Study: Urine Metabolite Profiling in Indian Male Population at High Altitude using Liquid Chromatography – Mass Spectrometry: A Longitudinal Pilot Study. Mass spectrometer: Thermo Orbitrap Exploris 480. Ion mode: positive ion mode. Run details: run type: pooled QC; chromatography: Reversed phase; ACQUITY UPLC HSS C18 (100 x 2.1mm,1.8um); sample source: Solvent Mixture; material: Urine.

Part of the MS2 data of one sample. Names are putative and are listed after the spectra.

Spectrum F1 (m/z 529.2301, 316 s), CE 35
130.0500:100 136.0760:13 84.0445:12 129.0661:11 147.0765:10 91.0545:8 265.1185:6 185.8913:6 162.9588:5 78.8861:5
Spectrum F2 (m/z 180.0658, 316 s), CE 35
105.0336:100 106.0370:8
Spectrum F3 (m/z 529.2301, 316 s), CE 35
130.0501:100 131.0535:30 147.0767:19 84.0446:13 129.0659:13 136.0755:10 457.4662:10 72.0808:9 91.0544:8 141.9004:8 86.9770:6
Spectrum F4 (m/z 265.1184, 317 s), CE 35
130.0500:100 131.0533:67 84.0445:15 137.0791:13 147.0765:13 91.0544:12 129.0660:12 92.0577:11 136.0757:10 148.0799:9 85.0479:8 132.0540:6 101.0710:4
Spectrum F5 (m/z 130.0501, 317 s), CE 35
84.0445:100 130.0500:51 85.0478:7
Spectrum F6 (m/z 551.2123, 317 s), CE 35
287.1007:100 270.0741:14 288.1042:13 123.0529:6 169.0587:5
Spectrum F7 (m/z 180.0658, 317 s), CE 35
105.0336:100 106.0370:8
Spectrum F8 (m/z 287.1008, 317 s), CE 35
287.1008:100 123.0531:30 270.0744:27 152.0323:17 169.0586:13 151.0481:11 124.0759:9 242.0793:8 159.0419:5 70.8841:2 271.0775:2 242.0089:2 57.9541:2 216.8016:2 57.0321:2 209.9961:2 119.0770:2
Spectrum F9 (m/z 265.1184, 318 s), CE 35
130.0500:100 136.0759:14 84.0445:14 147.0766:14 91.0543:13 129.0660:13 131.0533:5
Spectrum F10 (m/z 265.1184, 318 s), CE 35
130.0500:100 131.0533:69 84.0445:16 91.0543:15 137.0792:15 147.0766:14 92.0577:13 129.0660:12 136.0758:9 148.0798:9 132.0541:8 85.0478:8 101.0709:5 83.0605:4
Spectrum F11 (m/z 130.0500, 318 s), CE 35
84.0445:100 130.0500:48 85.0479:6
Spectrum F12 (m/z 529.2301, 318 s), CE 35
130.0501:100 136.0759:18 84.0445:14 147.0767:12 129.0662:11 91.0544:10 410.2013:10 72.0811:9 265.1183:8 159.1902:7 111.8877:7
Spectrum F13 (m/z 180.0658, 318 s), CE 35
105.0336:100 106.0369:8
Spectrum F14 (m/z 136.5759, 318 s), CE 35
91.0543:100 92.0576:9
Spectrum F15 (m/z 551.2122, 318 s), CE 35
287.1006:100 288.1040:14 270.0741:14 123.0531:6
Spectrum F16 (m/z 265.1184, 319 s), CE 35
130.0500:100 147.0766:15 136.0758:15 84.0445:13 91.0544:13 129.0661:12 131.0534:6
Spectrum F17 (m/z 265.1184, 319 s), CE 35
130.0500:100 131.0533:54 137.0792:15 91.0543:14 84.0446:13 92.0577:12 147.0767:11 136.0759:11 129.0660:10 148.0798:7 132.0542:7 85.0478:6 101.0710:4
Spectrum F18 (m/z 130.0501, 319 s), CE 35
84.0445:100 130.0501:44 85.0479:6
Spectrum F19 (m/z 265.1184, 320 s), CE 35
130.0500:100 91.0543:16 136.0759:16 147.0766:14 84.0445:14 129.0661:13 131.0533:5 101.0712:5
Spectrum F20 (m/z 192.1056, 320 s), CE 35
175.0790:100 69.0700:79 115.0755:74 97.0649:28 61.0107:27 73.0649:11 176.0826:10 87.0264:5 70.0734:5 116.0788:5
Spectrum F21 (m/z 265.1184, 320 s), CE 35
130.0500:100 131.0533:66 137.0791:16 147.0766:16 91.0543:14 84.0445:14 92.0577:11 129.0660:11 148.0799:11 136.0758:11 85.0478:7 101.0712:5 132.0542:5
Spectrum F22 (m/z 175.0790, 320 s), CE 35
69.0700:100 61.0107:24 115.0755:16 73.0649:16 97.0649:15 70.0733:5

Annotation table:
F1 (529.2301): Composition C26H33N4O8+; not identified further.
Peak assignments: m/z 265.1185 C13H17N2O4+; m/z 147.0765 C5H11N2O3+; m/z 136.0760 C8H10NO+; m/z 130.0500 C5H8NO3+; m/z 129.0661 C5H9N2O2+; m/z 91.0545 C7H7+; m/z 84.0445 C4H6NO+
Ranked candidates for C13H16N2O4 [2M+H]+: Phenylacetylglutamine, NC(=O)CCC(NC(=O)Cc1ccccc1)C(=O)O: 30%; other: 70%
F2 (180.0658): Composition C9H10NO3+; not identified further.
Peak assignments: m/z 105.0336 C7H5O+
F3 (529.2301): Composition C26H33N4O8+; not identified further.
Peak assignments: m/z 147.0767 C5H11N2O3+; m/z 136.0755 C8H10NO+; m/z 130.0501 C5H8NO3+; m/z 129.0659 C5H9N2O2+; m/z 91.0544 C7H7+; m/z 84.0446 C4H6NO+; m/z 72.0808 C4H10N+
Ranked candidates for C13H16N2O4 [2M+H]+: Phenylacetylglutamine, NC(=O)CCC(NC(=O)Cc1ccccc1)C(=O)O: 30%; other: 70%
F4 (265.1184): Best structure, with high confidence: Phenylacetylglutamine, NC(=O)CCC(NC(=O)Cc1ccccc1)C(=O)O (C13H16N2O4, [M+H]+). Likely class: Carboxylic acids and derivatives.
Peak assignments: m/z 147.0765 C5H11N2O3+ from *NC(CCC(N)=O)C(=O)O; m/z 136.0757 C8H10NO+ from *NC(=O)Cc1ccccc1; m/z 130.0500 C5H8NO3+ from *C(CCC(N)=O)C(=O)O; m/z 129.0660 C5H9N2O2+; m/z 101.0710 C4H9N2O+; m/z 91.0544 C7H7+ benzyl/tropylium; m/z 84.0445 C4H6NO+
Ranked candidates for C13H16N2O4 [M+H]+: Phenylacetylglutamine, NC(=O)CCC(NC(=O)Cc1ccccc1)C(=O)O: 100%; other: 0%
F5 (130.0501): Composition C5H8NO3+; not identified further. Possibly formed in the source.
Peak assignments: m/z 130.0500 C5H8NO3+ precursor; m/z 84.0445 C4H6NO+
F6 (551.2123): Composition C26H32N4NaO8+; not identified further. Likely class: Carboxylic acids and derivatives.
Peak assignments: m/z 287.1007 C13H16N2NaO4+; m/z 270.0741 C13H13NNaO4+; m/z 169.0587 C5H10N2NaO3+; m/z 123.0529 C4H8N2NaO+
F7 (180.0658): Composition C9H10NO3+; not identified further.
Peak assignments: m/z 105.0336 C7H5O+
F8 (287.1008): C13H16N2O4, [M+Na]+: Phenylacetylglutamine or an isomer (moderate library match). NC(=O)CCC(NC(=O)Cc1ccccc1)C(=O)O May be an in-source fragment of F6.
Peak assignments: m/z 287.1008 C13H16N2NaO4+ precursor; m/z 270.0744 C13H13NNaO4+; m/z 169.0586 C5H10N2NaO3+; m/z 152.0323 C5H7NNaO3+; m/z 151.0481 C5H8N2NaO2+; m/z 123.0531 C4H8N2NaO+
F9 (265.1184): Putatively Phenylacetylglutamine (C13H16N2O4, [M+H]+): O=C(O)C(CCC(N)=O)NC(=O)Cc1ccccc1.
Peak assignments: m/z 147.0766 C5H11N2O3+ from *NC(CCC(N)=O)C(=O)O; m/z 136.0759 C8H10NO+ from *NC(=O)Cc1ccccc1; m/z 130.0500 C5H8NO3+ from *C(CCC(N)=O)C(=O)O; m/z 129.0660 C5H9N2O2+; m/z 91.0543 C7H7+ benzyl/tropylium; m/z 84.0445 C4H6NO+
F10 (265.1184): Best structure, with high confidence: Phenylacetylglutamine, NC(=O)CCC(NC(=O)Cc1ccccc1)C(=O)O (C13H16N2O4, [M+H]+).
Peak assignments: m/z 147.0766 C5H11N2O3+ from *NC(CCC(N)=O)C(=O)O; m/z 136.0758 C8H10NO+ from *NC(=O)Cc1ccccc1; m/z 130.0500 C5H8NO3+ from *C(CCC(N)=O)C(=O)O; m/z 129.0660 C5H9N2O2+; m/z 101.0709 C4H9N2O+; m/z 91.0543 C7H7+ benzyl/tropylium; m/z 84.0445 C4H6NO+; m/z 83.0605 C4H7N2+
Ranked candidates for C13H16N2O4 [M+H]+: Phenylacetylglutamine, NC(=O)CCC(NC(=O)Cc1ccccc1)C(=O)O: 100%; other: 0%
F11 (130.0500): Composition C5H8NO3+; not identified further. Possibly formed in the source.
Peak assignments: m/z 130.0500 C5H8NO3+ precursor; m/z 84.0445 C4H6NO+
F12 (529.2301): Composition C26H33N4O8+; not identified further.
Peak assignments: m/z 265.1183 C13H17N2O4+; m/z 147.0767 C5H11N2O3+; m/z 136.0759 C8H10NO+; m/z 130.0501 C5H8NO3+; m/z 129.0662 C5H9N2O2+; m/z 91.0544 C7H7+; m/z 84.0445 C4H6NO+; m/z 72.0811 C4H10N+
Ranked candidates for C13H16N2O4 [2M+H]+: Phenylacetylglutamine, NC(=O)CCC(NC(=O)Cc1ccccc1)C(=O)O: 30%; other: 70%
F13 (180.0658): Composition C9H10NO3+; not identified further.
Peak assignments: m/z 105.0336 C7H5O+
F14 (136.5759): Unknown.
F15 (551.2122): Composition C26H32N4NaO8+; not identified further. Likely class: Carboxylic acids and derivatives.
Peak assignments: m/z 287.1006 C13H16N2NaO4+; m/z 270.0741 C13H13NNaO4+; m/z 123.0531 C4H8N2NaO+
F16 (265.1184): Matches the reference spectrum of Phenylacetylglutamine. Formula C13H16N2O4, ion [M+H]+, structure c1(CC(=O)NC(CCC(N)=O)C(=O)O)ccccc1.
Peak assignments: m/z 147.0766 C5H11N2O3+ from *NC(CCC(N)=O)C(=O)O; m/z 136.0758 C8H10NO+ from *NC(=O)Cc1ccccc1; m/z 130.0500 C5H8NO3+ from *C(CCC(N)=O)C(=O)O; m/z 129.0661 C5H9N2O2+; m/z 91.0544 C7H7+ benzyl/tropylium; m/z 84.0445 C4H6NO+
F17 (265.1184): Best structure, with high confidence: Phenylacetylglutamine, NC(=O)CCC(NC(=O)Cc1ccccc1)C(=O)O (C13H16N2O4, [M+H]+).
Peak assignments: m/z 147.0767 C5H11N2O3+ from *NC(CCC(N)=O)C(=O)O; m/z 136.0759 C8H10NO+ from *NC(=O)Cc1ccccc1; m/z 130.0500 C5H8NO3+ from *C(CCC(N)=O)C(=O)O; m/z 129.0660 C5H9N2O2+; m/z 101.0710 C4H9N2O+; m/z 91.0543 C7H7+ benzyl/tropylium; m/z 84.0446 C4H6NO+
Ranked candidates for C13H16N2O4 [M+H]+: Phenylacetylglutamine, NC(=O)CCC(NC(=O)Cc1ccccc1)C(=O)O: 100%; other: 0%
F18 (130.0501): Composition C5H8NO3+; not identified further. Possibly formed in the source.
Peak assignments: m/z 130.0501 C5H8NO3+ precursor; m/z 84.0445 C4H6NO+
F19 (265.1184): Neutral formula C13H16N2O4 ([M+H]+); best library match Phenylacetylglutamine, SMILES NC(=O)CCC(NC(=O)Cc1ccccc1)C(=O)O.
Peak assignments: m/z 147.0766 C5H11N2O3+ from *NC(CCC(N)=O)C(=O)O; m/z 136.0759 C8H10NO+ from *NC(=O)Cc1ccccc1; m/z 130.0500 C5H8NO3+ from *C(CCC(N)=O)C(=O)O; m/z 129.0661 C5H9N2O2+; m/z 101.0712 C4H9N2O+; m/z 91.0543 C7H7+ benzyl/tropylium; m/z 84.0445 C4H6NO+
F20 (192.1056): Composition C8H18NO2S+; not identified further.
Peak assignments: m/z 175.0790 C8H15O2S+; m/z 115.0755 C6H11O2+; m/z 97.0649 C6H9O+; m/z 87.0264 C4H7S+; m/z 73.0649 C4H9O+; m/z 69.0700 C5H9+; m/z 61.0107 C2H5S+
F21 (265.1184): Best structure, with high confidence: Phenylacetylglutamine, NC(=O)CCC(NC(=O)Cc1ccccc1)C(=O)O (C13H16N2O4, [M+H]+).
Peak assignments: m/z 147.0766 C5H11N2O3+ from *NC(CCC(N)=O)C(=O)O; m/z 136.0758 C8H10NO+ from *NC(=O)Cc1ccccc1; m/z 130.0500 C5H8NO3+ from *C(CCC(N)=O)C(=O)O; m/z 129.0660 C5H9N2O2+; m/z 101.0712 C4H9N2O+; m/z 91.0543 C7H7+ benzyl/tropylium; m/z 84.0445 C4H6NO+
Ranked candidates for C13H16N2O4 [M+H]+: Phenylacetylglutamine, NC(=O)CCC(NC(=O)Cc1ccccc1)C(=O)O: 100%; other: 0%
F22 (175.0790): Composition C8H15O2S+; not identified further.
Peak assignments: m/z 115.0755 C6H11O2+; m/z 97.0649 C6H9O+; m/z 73.0649 C4H9O+; m/z 69.0700 C5H9+; m/z 61.0107 C2H5S+
